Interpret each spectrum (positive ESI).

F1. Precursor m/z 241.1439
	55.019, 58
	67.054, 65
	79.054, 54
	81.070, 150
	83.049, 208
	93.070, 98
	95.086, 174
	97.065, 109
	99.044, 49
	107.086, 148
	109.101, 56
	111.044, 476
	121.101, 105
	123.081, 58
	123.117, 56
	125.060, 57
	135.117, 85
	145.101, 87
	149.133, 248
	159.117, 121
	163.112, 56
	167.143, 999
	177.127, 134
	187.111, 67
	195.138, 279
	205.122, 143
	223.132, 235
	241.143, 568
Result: The ion is C13H21O4+. tR 519 s.
Peaks:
- m/z 241.143 C13H21O4+ (precursor)
- m/z 223.132 C13H19O3+ (loss of H2O)
- m/z 205.122 C13H17O2+ (loss of 2 H2O)
- m/z 195.138 C12H19O2+ (loss of CH2O2)
- m/z 187.111 C13H15O+ (loss of 3 H2O)
- m/z 177.127 C12H17O+ (loss of CH2O2 + H2O)
- m/z 167.143 C11H19O+ (loss of C2H2O3)
- m/z 163.112 C11H15O+ (loss of C2H6O3)
- m/z 159.117 C12H15+ (loss of CH6O4)
- m/z 149.133 C11H17+ (loss of C2H4O4)
- m/z 145.101 C11H13+ (loss of C2H8O4)
- m/z 135.117 C10H15+
- m/z 125.060 C7H9O2+
- m/z 123.117 C9H15+
- m/z 121.101 C9H13+
- m/z 111.044 C6H7O2+
- m/z 109.101 C8H13+
- m/z 107.086 C8H11+
- m/z 99.044 C5H7O2+
- m/z 97.065 C6H9O+
- m/z 95.086 C7H11+
- m/z 93.070 C7H9+
- m/z 83.049 C5H7O+
- m/z 81.070 C6H9+
- m/z 79.054 C6H7+
- m/z 67.054 C5H7+
- m/z 55.019 C3H3O+

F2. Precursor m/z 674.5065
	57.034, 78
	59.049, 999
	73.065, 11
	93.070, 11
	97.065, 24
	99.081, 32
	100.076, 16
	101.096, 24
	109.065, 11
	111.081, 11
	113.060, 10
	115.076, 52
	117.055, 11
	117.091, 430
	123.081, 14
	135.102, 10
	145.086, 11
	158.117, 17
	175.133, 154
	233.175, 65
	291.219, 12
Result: C33H68O12, seen as [M+NH4]+; assigned to PPG (11), CC(O)COC(C)COC(C)COC(C)COC(C)COC(C)COC(C)COC(C)COC(C)COC(C)COC(C)CO. Likely class: Organooxygen compounds. tR 524 s.
Peaks:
- m/z 233.175 C12H25O4+
- m/z 175.133 C9H19O3+
- m/z 117.091 C6H13O2+
- m/z 115.076 C6H11O2+
- m/z 59.049 C3H7O+
- m/z 57.034 C3H5O+
Structure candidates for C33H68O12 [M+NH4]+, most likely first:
- PPG (11), CC(O)COC(C)COC(C)COC(C)COC(C)COC(C)COC(C)COC(C)COC(C)COC(C)COC(C)CO: 0.94
- none of these: 0.06

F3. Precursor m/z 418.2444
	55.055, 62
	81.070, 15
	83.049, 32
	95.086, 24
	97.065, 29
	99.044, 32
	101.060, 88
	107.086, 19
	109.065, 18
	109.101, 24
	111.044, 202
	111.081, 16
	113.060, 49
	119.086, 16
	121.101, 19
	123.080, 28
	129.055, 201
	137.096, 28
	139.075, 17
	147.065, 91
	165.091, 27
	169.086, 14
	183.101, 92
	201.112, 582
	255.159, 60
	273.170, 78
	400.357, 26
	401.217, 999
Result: The ion is C20H36NO8+. tR 521 s.
Peaks:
- m/z 401.217 C20H33O8+ (loss of NH3)
- m/z 273.170 C14H25O5+
- m/z 255.159 C14H23O4+
- m/z 201.112 C10H17O4+
- m/z 183.101 C10H15O3+
- m/z 147.065 C6H11O4+
- m/z 129.055 C6H9O3+
- m/z 113.060 C6H9O2+
- m/z 111.044 C6H7O2+
- m/z 101.060 C5H9O2+
- m/z 55.055 C4H7+

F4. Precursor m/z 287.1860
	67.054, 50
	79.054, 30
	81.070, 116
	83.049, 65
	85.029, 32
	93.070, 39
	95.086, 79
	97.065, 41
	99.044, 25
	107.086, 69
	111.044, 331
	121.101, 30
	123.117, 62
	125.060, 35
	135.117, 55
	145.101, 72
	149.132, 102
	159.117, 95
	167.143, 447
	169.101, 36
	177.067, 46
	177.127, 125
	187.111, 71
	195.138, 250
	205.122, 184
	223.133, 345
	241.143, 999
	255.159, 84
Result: C15H27O5+; most likely C15H26O5 as [M+H]+. No structure assigned. tR 517 s.
Peaks:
- m/z 255.159 C14H23O4+ (loss of CH4O)
- m/z 241.143 C13H21O4+ (loss of C2H6O)
- m/z 223.133 C13H19O3+ (loss of C2H8O2)
- m/z 205.122 C13H17O2+ (loss of C2H10O3)
- m/z 195.138 C12H19O2+ (loss of C3H8O3)
- m/z 187.111 C13H15O+
- m/z 177.127 C12H17O+
- m/z 167.143 C11H19O+
- m/z 159.117 C12H15+
- m/z 149.132 C11H17+
- m/z 145.101 C11H13+
- m/z 135.117 C10H15+
- m/z 123.117 C9H15+
- m/z 111.044 C6H7O2+
- m/z 107.086 C8H11+
- m/z 97.065 C6H9O+
- m/z 95.086 C7H11+
- m/z 83.049 C5H7O+
- m/z 81.070 C6H9+
- m/z 67.054 C5H7+

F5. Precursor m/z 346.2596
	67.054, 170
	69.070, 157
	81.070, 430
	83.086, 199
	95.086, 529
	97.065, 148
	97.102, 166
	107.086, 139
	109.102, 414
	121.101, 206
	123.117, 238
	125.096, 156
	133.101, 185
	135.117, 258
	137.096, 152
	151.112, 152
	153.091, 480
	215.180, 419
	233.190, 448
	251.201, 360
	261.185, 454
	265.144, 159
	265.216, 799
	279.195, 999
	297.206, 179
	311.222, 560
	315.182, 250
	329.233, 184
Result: The ion is C18H36NO5+. tR 525 s.
Peaks:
- m/z 329.233 C18H33O5+ (loss of NH3)
- m/z 311.222 C18H31O4+ (loss of H2O + NH3)
- m/z 297.206 C17H29O4+ (loss of CH7NO)
- m/z 279.195 C17H27O3+ (loss of CH9NO2)
- m/z 265.216 C17H29O2+ (loss of CH7NO3)
- m/z 261.185 C17H25O2+ (loss of CH11NO3)
- m/z 251.201 C16H27O2+ (loss of C2H9NO3)
- m/z 233.190 C16H25O+
- m/z 215.180 C16H23+
- m/z 153.091 C9H13O2+
- m/z 151.112 C10H15O+
- m/z 137.096 C9H13O+
- m/z 135.117 C10H15+
- m/z 133.101 C10H13+
- m/z 125.096 C8H13O+
- m/z 123.117 C9H15+
- m/z 121.101 C9H13+
- m/z 109.102 C8H13+
- m/z 107.086 C8H11+
- m/z 97.102 C7H13+
- m/z 97.065 C6H9O+
- m/z 95.086 C7H11+
- m/z 83.086 C6H11+
- m/z 81.070 C6H9+
- m/z 69.070 C5H9+
- m/z 67.054 C5H7+

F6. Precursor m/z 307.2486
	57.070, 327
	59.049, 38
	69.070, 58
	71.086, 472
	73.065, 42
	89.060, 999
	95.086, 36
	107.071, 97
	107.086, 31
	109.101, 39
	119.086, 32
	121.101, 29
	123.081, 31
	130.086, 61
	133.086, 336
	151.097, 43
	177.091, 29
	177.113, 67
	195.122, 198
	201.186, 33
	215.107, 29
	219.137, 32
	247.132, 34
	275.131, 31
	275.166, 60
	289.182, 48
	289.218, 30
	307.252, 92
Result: The ion is C16H35O5+. tR 516 s.
Peaks:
- m/z 307.252 C16H35O5+ (precursor)
- m/z 195.122 C8H19O5+
- m/z 177.113 C8H17O4+
- m/z 151.097 C6H15O4+
- m/z 133.086 C6H13O3+
- m/z 107.071 C4H11O3+
- m/z 89.060 C4H9O2+
- m/z 73.065 C4H9O+
- m/z 71.086 C5H11+
- m/z 69.070 C5H9+
- m/z 57.070 C4H9+

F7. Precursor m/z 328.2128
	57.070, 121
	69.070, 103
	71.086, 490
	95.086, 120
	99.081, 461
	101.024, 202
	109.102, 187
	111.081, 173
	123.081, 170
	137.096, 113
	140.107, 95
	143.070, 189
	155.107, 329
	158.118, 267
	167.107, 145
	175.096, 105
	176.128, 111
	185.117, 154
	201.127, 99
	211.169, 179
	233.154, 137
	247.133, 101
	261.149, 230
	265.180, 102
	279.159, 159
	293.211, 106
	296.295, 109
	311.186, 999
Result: The ion is C17H30NO5+. tR 527 s.
Peaks:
- m/z 311.186 C17H27O5+ (loss of NH3)
- m/z 279.159 C16H23O4+ (loss of CH7NO)
- m/z 265.180 C16H25O3+ (loss of CH5NO2)
- m/z 261.149 C16H21O3+ (loss of CH9NO2)
- m/z 247.133 C15H19O3+ (loss of C2H11NO2)
- m/z 233.154 C15H21O2+ (loss of C2H9NO3)
- m/z 211.169 C13H23O2+
- m/z 201.127 C14H17O+
- m/z 185.117 C10H17O3+
- m/z 176.128 C8H18NO3+
- m/z 175.096 C8H15O4+
- m/z 167.107 C10H15O2+
- m/z 158.118 C8H16NO2+
- m/z 155.107 C9H15O2+
- m/z 143.070 C7H11O3+
- m/z 137.096 C9H13O+
- m/z 111.081 C7H11O+
- m/z 109.102 C8H13+
- m/z 101.024 C4H5O3+
- m/z 99.081 C6H11O+
- m/z 95.086 C7H11+
- m/z 71.086 C5H11+
- m/z 69.070 C5H9+
- m/z 57.070 C4H9+

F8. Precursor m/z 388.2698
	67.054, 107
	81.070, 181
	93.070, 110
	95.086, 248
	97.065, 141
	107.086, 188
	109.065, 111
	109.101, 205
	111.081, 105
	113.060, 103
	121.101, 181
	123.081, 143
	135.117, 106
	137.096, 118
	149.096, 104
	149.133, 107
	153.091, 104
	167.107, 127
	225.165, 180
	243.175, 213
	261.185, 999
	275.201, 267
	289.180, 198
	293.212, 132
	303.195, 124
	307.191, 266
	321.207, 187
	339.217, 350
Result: C20H38NO6+; most likely C20H34O6 as [M+NH4]+. No structure assigned. tR 525 s.
Peaks:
- m/z 339.217 C19H31O5+ (loss of CH7NO)
- m/z 321.207 C19H29O4+ (loss of CH9NO2)
- m/z 307.191 C18H27O4+ (loss of C2H11NO2)
- m/z 303.195 C19H27O3+ (loss of CH11NO3)
- m/z 293.212 C18H29O3+ (loss of C2H9NO3)
- m/z 289.180 C18H25O3+ (loss of C2H13NO3)
- m/z 275.201 C18H27O2+
- m/z 261.185 C17H25O2+
- m/z 243.175 C17H23O+
- m/z 225.165 C17H21+
- m/z 167.107 C10H15O2+
- m/z 153.091 C9H13O2+
- m/z 149.133 C11H17+
- m/z 149.096 C10H13O+
- m/z 137.096 C9H13O+
- m/z 135.117 C10H15+
- m/z 121.101 C9H13+
- m/z 113.060 C6H9O2+
- m/z 111.081 C7H11O+
- m/z 109.101 C8H13+
- m/z 109.065 C7H9O+
- m/z 107.086 C8H11+
- m/z 97.065 C6H9O+
- m/z 95.086 C7H11+
- m/z 93.070 C7H9+
- m/z 81.070 C6H9+
- m/z 67.054 C5H7+

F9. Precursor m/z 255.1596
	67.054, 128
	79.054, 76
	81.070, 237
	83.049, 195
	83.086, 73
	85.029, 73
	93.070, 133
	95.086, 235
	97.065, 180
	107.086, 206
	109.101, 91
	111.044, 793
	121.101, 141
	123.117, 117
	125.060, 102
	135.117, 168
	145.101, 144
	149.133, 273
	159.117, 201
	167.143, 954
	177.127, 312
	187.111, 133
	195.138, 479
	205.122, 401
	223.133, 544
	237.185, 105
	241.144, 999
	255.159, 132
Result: The ion is C14H23O4+. tR 518 s.
Peaks:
- m/z 255.159 C14H23O4+ (precursor)
- m/z 241.144 C13H21O4+ (loss of CH2)
- m/z 223.133 C13H19O3+ (loss of CH4O)
- m/z 205.122 C13H17O2+ (loss of CH6O2)
- m/z 195.138 C12H19O2+ (loss of C2H4O2)
- m/z 187.111 C13H15O+ (loss of CH8O3)
- m/z 177.127 C12H17O+ (loss of C2H6O3)
- m/z 167.143 C11H19O+ (loss of C3H4O3)
- m/z 159.117 C12H15+ (loss of C2H8O4)
- m/z 149.133 C11H17+
- m/z 145.101 C11H13+
- m/z 135.117 C10H15+
- m/z 125.060 C7H9O2+
- m/z 123.117 C9H15+
- m/z 121.101 C9H13+
- m/z 111.044 C6H7O2+
- m/z 109.101 C8H13+
- m/z 107.086 C8H11+
- m/z 97.065 C6H9O+
- m/z 95.086 C7H11+
- m/z 93.070 C7H9+
- m/z 85.029 C4H5O2+
- m/z 83.086 C6H11+
- m/z 83.049 C5H7O+
- m/z 81.070 C6H9+
- m/z 79.054 C6H7+
- m/z 67.054 C5H7+

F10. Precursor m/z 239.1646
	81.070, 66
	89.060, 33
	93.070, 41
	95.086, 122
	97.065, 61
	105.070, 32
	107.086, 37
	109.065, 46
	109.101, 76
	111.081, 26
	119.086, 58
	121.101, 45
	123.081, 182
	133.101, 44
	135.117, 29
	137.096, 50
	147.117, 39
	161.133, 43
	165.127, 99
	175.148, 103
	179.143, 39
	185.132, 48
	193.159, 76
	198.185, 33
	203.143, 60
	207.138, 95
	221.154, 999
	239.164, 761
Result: The ion is C14H23O3+. tR 523 s.
Peaks:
- m/z 239.164 C14H23O3+ (precursor)
- m/z 221.154 C14H21O2+ (loss of H2O)
- m/z 207.138 C13H19O2+ (loss of CH4O)
- m/z 203.143 C14H19O+ (loss of 2 H2O)
- m/z 193.159 C13H21O+ (loss of CH2O2)
- m/z 185.132 C14H17+ (loss of 3 H2O)
- m/z 175.148 C13H19+ (loss of CH2O2 + H2O)
- m/z 165.127 C11H17O+ (loss of C3H6O2)
- m/z 161.133 C12H17+ (loss of C2H6O3)
- m/z 137.096 C9H13O+
- m/z 133.101 C10H13+
- m/z 121.101 C9H13+
- m/z 119.086 C9H11+
- m/z 109.101 C8H13+
- m/z 109.065 C7H9O+
- m/z 97.065 C6H9O+
- m/z 95.086 C7H11+
- m/z 93.070 C7H9+
- m/z 81.070 C6H9+

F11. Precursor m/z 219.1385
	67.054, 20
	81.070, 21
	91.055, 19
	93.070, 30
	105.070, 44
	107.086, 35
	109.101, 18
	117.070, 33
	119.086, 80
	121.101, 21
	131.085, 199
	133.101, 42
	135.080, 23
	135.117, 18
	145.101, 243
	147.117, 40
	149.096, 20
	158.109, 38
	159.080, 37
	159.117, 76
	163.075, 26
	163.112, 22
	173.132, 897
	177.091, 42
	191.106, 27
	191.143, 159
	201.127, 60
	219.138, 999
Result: The ion is C14H19O2+. tR 512 s.
Peaks:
- m/z 219.138 C14H19O2+ (precursor)
- m/z 201.127 C14H17O+ (loss of H2O)
- m/z 191.143 C13H19O+ (loss of CO)
- m/z 177.091 C11H13O2+ (loss of C3H6)
- m/z 173.132 C13H17+ (loss of CH2O2)
- m/z 159.117 C12H15+ (loss of C2H4O2)
- m/z 159.080 C11H11O+ (loss of C3H8O)
- m/z 147.117 C11H15+ (loss of C3H4O2)
- m/z 145.101 C11H13+ (loss of C3H6O2)
- m/z 133.101 C10H13+ (loss of C4H6O2)
- m/z 131.085 C10H11+ (loss of C4H8O2)
- m/z 119.086 C9H11+
- m/z 105.070 C8H9+

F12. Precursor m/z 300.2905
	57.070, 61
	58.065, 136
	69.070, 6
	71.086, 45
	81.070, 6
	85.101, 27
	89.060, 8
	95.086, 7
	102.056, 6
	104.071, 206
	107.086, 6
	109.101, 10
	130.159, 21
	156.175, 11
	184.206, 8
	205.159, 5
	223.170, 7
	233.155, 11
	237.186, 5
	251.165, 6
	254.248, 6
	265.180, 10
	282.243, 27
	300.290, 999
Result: The ion is C18H38NO2+. tR 527 s.
Peaks:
- m/z 300.290 C18H38NO2+ (precursor)
- m/z 156.175 C10H22N+
- m/z 130.159 C8H20N+
- m/z 109.101 C8H13+
- m/z 104.071 C4H10NO2+
- m/z 85.101 C6H13+
- m/z 71.086 C5H11+
- m/z 58.065 C3H8N+
- m/z 57.070 C4H9+
Structure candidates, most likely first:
- laurcetium, CCCCCCCCCCCC[N+](C)(C)CC(=O)OCC as [M]+: 0.06
- carboxymethyl-dimethyl-tetradecylazanium, CCCCCCCCCCCCCC[N+](C)(C)CC(=O)O as [M+H]+: 0.04
- none of these: 0.90

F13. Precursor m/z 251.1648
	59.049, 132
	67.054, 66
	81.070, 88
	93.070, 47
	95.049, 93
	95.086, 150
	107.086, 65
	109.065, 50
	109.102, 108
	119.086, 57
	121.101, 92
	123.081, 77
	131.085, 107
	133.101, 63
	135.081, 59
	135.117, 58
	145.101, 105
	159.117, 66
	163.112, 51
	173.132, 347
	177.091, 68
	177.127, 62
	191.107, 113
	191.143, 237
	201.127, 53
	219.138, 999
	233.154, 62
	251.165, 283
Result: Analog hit: Methyl jasmonate | CCC=CCC1C(=O)CCC1CC(=O)OC | [M+H]+ | delta +26.0157 | +C2H2. (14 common, 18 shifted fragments) That gives C15H22O3 ([M+H]+). Reads as C2H2 more (two carbons and a double bond). Treat the relationship as a lead only. tR 516 s.
Peaks:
- m/z 251.165 C15H23O3+ (precursor)
- m/z 233.154 C15H21O2+ (loss of H2O)
- m/z 219.138 C14H19O2+ (loss of CH4O)
- m/z 201.127 C14H17O+ (loss of CH6O2)
- m/z 191.143 C13H19O+ (loss of C2H4O2)
- m/z 191.107 C12H15O2+ (loss of C3H8O)
- m/z 177.127 C12H17O+ (loss of C3H6O2)
- m/z 177.091 C11H13O2+ (loss of C4H10O)
- m/z 173.132 C13H17+ (loss of C2H6O3)
- m/z 159.117 C12H15+ (loss of C3H8O3)
- m/z 145.101 C11H13+
- m/z 135.117 C10H15+
- m/z 135.081 C9H11O+
- m/z 133.101 C10H13+
- m/z 131.085 C10H11+
- m/z 121.101 C9H13+
- m/z 119.086 C9H11+
- m/z 109.102 C8H13+
- m/z 109.065 C7H9O+
- m/z 107.086 C8H11+
- m/z 95.086 C7H11+
- m/z 95.049 C6H7O+
- m/z 93.070 C7H9+
- m/z 81.070 C6H9+
- m/z 67.054 C5H7+

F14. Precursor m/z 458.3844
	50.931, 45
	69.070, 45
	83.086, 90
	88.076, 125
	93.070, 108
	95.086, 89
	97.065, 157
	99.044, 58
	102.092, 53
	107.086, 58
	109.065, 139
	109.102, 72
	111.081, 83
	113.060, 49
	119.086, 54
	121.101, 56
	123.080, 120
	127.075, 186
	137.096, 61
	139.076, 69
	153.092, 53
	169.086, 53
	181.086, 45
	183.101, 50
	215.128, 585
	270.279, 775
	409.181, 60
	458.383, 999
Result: Tentative composition C26H52NO5+. tR 526 s.
Peaks:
- m/z 458.383 C26H52NO5+ (precursor)
- m/z 270.279 C17H36NO+
- m/z 215.128 C11H19O4+
- m/z 183.101 C10H15O3+
- m/z 181.086 C10H13O3+
- m/z 169.086 C9H13O3+
- m/z 153.092 C9H13O2+
- m/z 139.076 C8H11O2+
- m/z 137.096 C9H13O+
- m/z 127.075 C7H11O2+
- m/z 121.101 C9H13+
- m/z 119.086 C9H11+
- m/z 113.060 C6H9O2+
- m/z 111.081 C7H11O+
- m/z 109.102 C8H13+
- m/z 109.065 C7H9O+
- m/z 107.086 C8H11+
- m/z 99.044 C5H7O2+
- m/z 97.065 C6H9O+
- m/z 95.086 C7H11+
- m/z 93.070 C7H9+
- m/z 83.086 C6H11+
- m/z 69.070 C5H9+

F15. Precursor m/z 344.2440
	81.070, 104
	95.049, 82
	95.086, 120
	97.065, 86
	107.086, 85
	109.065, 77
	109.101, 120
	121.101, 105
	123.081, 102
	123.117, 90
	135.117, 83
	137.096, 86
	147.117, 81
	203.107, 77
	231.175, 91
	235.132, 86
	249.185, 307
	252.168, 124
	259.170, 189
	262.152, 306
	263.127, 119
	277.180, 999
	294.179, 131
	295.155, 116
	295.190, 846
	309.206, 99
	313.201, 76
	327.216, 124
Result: C18H34NO5+; most likely C18H30O5 as [M+NH4]+. No structure assigned. tR 517 s.
Peaks:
- m/z 327.216 C18H31O5+ (loss of NH3)
- m/z 313.201 C17H29O5+ (loss of CH5N)
- m/z 309.206 C18H29O4+ (loss of H2O + NH3)
- m/z 295.190 C17H27O4+ (loss of CH7NO)
- m/z 277.180 C17H25O3+ (loss of CH9NO2)
- m/z 259.170 C17H23O2+ (loss of CH11NO3)
- m/z 249.185 C16H25O2+ (loss of C2H9NO3)
- m/z 231.175 C16H23O+
- m/z 147.117 C11H15+
- m/z 137.096 C9H13O+
- m/z 135.117 C10H15+
- m/z 123.117 C9H15+
- m/z 121.101 C9H13+
- m/z 109.101 C8H13+
- m/z 109.065 C7H9O+
- m/z 107.086 C8H11+
- m/z 97.065 C6H9O+
- m/z 95.086 C7H11+
- m/z 95.049 C6H7O+
- m/z 81.070 C6H9+

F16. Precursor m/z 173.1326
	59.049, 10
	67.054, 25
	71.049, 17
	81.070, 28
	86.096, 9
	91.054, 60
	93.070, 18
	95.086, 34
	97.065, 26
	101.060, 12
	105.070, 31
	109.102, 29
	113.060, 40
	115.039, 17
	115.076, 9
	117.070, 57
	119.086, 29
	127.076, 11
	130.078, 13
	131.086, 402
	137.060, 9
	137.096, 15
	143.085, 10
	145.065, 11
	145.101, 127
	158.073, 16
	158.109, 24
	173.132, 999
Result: The ion is C13H17+. tR 520 s.
Peaks:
- m/z 173.132 C13H17+ (precursor)
- m/z 145.101 C11H13+ (loss of C2H4)
- m/z 131.086 C10H11+ (loss of C3H6)
- m/z 119.086 C9H11+ (loss of C4H6)
- m/z 117.070 C9H9+ (loss of C4H8)
- m/z 109.102 C8H13+ (loss of C5H4)
- m/z 105.070 C8H9+ (loss of C5H8)
- m/z 95.086 C7H11+ (loss of C6H6)
- m/z 93.070 C7H9+ (loss of C6H8)
- m/z 91.054 C7H7+ (loss of C6H10)
- m/z 81.070 C6H9+ (loss of C7H8)
- m/z 67.054 C5H7+

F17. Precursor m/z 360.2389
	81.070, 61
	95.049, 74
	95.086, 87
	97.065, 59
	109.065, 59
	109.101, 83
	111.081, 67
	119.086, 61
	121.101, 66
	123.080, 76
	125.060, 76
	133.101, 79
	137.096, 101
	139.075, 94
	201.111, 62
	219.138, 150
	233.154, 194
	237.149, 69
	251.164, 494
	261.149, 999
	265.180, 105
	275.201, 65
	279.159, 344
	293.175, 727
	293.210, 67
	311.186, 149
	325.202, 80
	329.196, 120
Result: C18H34NO6+; most likely C18H30O6 as [M+NH4]+. No structure assigned. tR 515 s.
Peaks:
- m/z 329.196 C17H29O6+ (loss of CH5N)
- m/z 325.202 C18H29O5+ (loss of H2O + NH3)
- m/z 311.186 C17H27O5+ (loss of CH7NO)
- m/z 293.175 C17H25O4+ (loss of CH9NO2)
- m/z 279.159 C16H23O4+ (loss of C2H11NO2)
- m/z 265.180 C16H25O3+ (loss of C2H9NO3)
- m/z 261.149 C16H21O3+ (loss of C2H13NO3)
- m/z 251.164 C15H23O3+
- m/z 233.154 C15H21O2+
- m/z 139.075 C8H11O2+
- m/z 137.096 C9H13O+
- m/z 133.101 C10H13+
- m/z 125.060 C7H9O2+
- m/z 121.101 C9H13+
- m/z 119.086 C9H11+
- m/z 111.081 C7H11O+
- m/z 109.101 C8H13+
- m/z 109.065 C7H9O+
- m/z 97.065 C6H9O+
- m/z 95.086 C7H11+
- m/z 95.049 C6H7O+
- m/z 81.070 C6H9+

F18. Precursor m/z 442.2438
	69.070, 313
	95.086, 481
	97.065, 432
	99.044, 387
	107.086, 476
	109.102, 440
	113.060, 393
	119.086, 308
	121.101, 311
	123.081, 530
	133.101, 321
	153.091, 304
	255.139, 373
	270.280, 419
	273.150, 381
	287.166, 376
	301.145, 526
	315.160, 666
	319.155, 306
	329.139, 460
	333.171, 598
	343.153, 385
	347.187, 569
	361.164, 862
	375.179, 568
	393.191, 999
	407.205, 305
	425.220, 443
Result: C22H36NO8+; most likely C22H32O8 as [M+NH4]+. No structure assigned. tR 515 s.
Peaks:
- m/z 393.191 C21H29O7+ (loss of CH7NO)
- m/z 361.164 C20H25O6+ (loss of C2H11NO2)
- m/z 347.187 C20H27O5+ (loss of C2H9NO3)
- m/z 333.171 C19H25O5+
- m/z 329.139 C19H21O5+
- m/z 315.160 C19H23O4+
- m/z 153.091 C9H13O2+
- m/z 133.101 C10H13+
- m/z 121.101 C9H13+
- m/z 119.086 C9H11+
- m/z 113.060 C6H9O2+
- m/z 109.102 C8H13+
- m/z 107.086 C8H11+
- m/z 99.044 C5H7O2+
- m/z 97.065 C6H9O+
- m/z 95.086 C7H11+
- m/z 69.070 C5H9+

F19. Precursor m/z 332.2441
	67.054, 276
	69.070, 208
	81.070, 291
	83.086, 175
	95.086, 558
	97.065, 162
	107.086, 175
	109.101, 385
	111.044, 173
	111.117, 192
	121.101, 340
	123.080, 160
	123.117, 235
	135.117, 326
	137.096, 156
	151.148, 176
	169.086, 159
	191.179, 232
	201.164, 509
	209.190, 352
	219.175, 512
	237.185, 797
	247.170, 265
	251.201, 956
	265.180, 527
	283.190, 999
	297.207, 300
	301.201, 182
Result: The ion is C17H34NO5+. tR 514 s.
Peaks:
- m/z 301.201 C16H29O5+ (loss of CH5N)
- m/z 297.207 C17H29O4+ (loss of H2O + NH3)
- m/z 283.190 C16H27O4+ (loss of CH7NO)
- m/z 265.180 C16H25O3+ (loss of CH9NO2)
- m/z 251.201 C16H27O2+ (loss of CH7NO3)
- m/z 247.170 C16H23O2+ (loss of CH11NO3)
- m/z 237.185 C15H25O2+ (loss of C2H9NO3)
- m/z 219.175 C15H23O+
- m/z 209.190 C14H25O+
- m/z 201.164 C15H21+
- m/z 191.179 C14H23+
- m/z 169.086 C9H13O3+
- m/z 151.148 C11H19+
- m/z 137.096 C9H13O+
- m/z 135.117 C10H15+
- m/z 123.117 C9H15+
- m/z 121.101 C9H13+
- m/z 111.117 C8H15+
- m/z 111.044 C6H7O2+
- m/z 109.101 C8H13+
- m/z 107.086 C8H11+
- m/z 97.065 C6H9O+
- m/z 95.086 C7H11+
- m/z 83.086 C6H11+
- m/z 81.070 C6H9+
- m/z 69.070 C5H9+
- m/z 67.054 C5H7+

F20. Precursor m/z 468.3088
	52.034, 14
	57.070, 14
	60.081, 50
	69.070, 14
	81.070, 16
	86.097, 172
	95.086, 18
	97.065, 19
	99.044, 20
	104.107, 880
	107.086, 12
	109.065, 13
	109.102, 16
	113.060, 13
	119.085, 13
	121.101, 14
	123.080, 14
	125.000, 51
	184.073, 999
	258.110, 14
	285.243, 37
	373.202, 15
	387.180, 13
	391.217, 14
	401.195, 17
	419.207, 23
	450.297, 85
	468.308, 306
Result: [M+H]+ of LPC 14:0, C22H46NO7P (rule-based lipid annotation). tR 522 s.
Peaks:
- m/z 468.308 C22H47NO7P+ (precursor)
- m/z 450.297 C22H45NO6P+ (loss of H2O)
- m/z 184.073 C5H15NO4P+
- m/z 125.000 C2H6O4P+
- m/z 104.107 C5H14NO+
- m/z 86.097 C5H12N+
- m/z 60.081 C3H10N+

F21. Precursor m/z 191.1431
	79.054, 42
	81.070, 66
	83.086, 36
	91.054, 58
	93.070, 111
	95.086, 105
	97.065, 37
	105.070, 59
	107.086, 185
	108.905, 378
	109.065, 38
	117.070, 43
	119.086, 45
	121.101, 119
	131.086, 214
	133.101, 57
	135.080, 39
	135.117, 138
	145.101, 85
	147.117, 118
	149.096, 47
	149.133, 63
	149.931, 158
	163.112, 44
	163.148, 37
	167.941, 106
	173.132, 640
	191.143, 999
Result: The ion is C13H19O+. tR 520 s.
Peaks:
- m/z 191.143 C13H19O+ (precursor)
- m/z 173.132 C13H17+ (loss of H2O)
- m/z 163.148 C12H19+ (loss of CO)
- m/z 163.112 C11H15O+ (loss of C2H4)
- m/z 149.133 C11H17+ (loss of C2H2O)
- m/z 149.096 C10H13O+ (loss of C3H6)
- m/z 147.117 C11H15+ (loss of C2H4O)
- m/z 145.101 C11H13+ (loss of C2H6O)
- m/z 135.117 C10H15+ (loss of C3H4O)
- m/z 135.080 C9H11O+ (loss of C4H8)
- m/z 133.101 C10H13+ (loss of C3H6O)
- m/z 131.086 C10H11+ (loss of C3H8O)
- m/z 121.101 C9H13+ (loss of C4H6O)
- m/z 119.086 C9H11+ (loss of C4H8O)
- m/z 117.070 C9H9+ (loss of C4H10O)
- m/z 109.065 C7H9O+ (loss of C6H10)
- m/z 107.086 C8H11+ (loss of C5H8O)
- m/z 105.070 C8H9+ (loss of C5H10O)
- m/z 97.065 C6H9O+ (loss of C7H10)
- m/z 95.086 C7H11+ (loss of C6H8O)
- m/z 93.070 C7H9+ (loss of C6H10O)
- m/z 91.054 C7H7+
- m/z 83.086 C6H11+
- m/z 81.070 C6H9+
- m/z 79.054 C6H7+

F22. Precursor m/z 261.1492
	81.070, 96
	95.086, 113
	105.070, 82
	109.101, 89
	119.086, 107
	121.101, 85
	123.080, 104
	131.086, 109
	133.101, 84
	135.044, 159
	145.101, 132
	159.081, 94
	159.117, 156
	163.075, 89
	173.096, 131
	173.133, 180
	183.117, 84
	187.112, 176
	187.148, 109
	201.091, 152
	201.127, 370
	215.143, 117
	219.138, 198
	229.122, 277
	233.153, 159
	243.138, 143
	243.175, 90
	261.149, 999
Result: The ion is C16H21O3+. tR 519 s.
Peaks:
- m/z 261.149 C16H21O3+ (precursor)
- m/z 243.138 C16H19O2+ (loss of H2O)
- m/z 233.153 C15H21O2+ (loss of CO)
- m/z 229.122 C15H17O2+ (loss of CH4O)
- m/z 219.138 C14H19O2+ (loss of C2H2O)
- m/z 215.143 C15H19O+ (loss of CH2O2)
- m/z 201.127 C14H17O+ (loss of C2H4O2)
- m/z 201.091 C13H13O2+ (loss of C3H8O)
- m/z 187.148 C14H19+ (loss of C2H2O3)
- m/z 187.112 C13H15O+ (loss of C3H6O2)
- m/z 183.117 C14H15+ (loss of C2H6O3)
- m/z 173.133 C13H17+ (loss of C3H4O3)
- m/z 173.096 C12H13O+ (loss of C4H8O2)
- m/z 163.075 C10H11O2+ (loss of C6H10O)
- m/z 159.117 C12H15+
- m/z 159.081 C11H11O+
- m/z 145.101 C11H13+
- m/z 135.044 C8H7O2+
- m/z 133.101 C10H13+
- m/z 131.086 C10H11+
- m/z 121.101 C9H13+
- m/z 119.086 C9H11+
- m/z 109.101 C8H13+
- m/z 105.070 C8H9+
- m/z 95.086 C7H11+
- m/z 81.070 C6H9+

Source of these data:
Listed for the study as a whole: environmental samples, Synechococcus
Instrument: Q Exactive
Study design: An interlaboratory ring trial of non-targeted LC-MS/MS for dissolved organic matter. Seawater DOM extract was mixed with different proportions of Synechococcus algal extract and compared with an algae-only sample and a process blank with standards.
Sample: method: positive mode, Q Exactive, MS2 DDA; material: marine DOM extract with 5 ug/mL algae extract added
Title: DOM LCMS Interlab Ring Trial - Lab 2
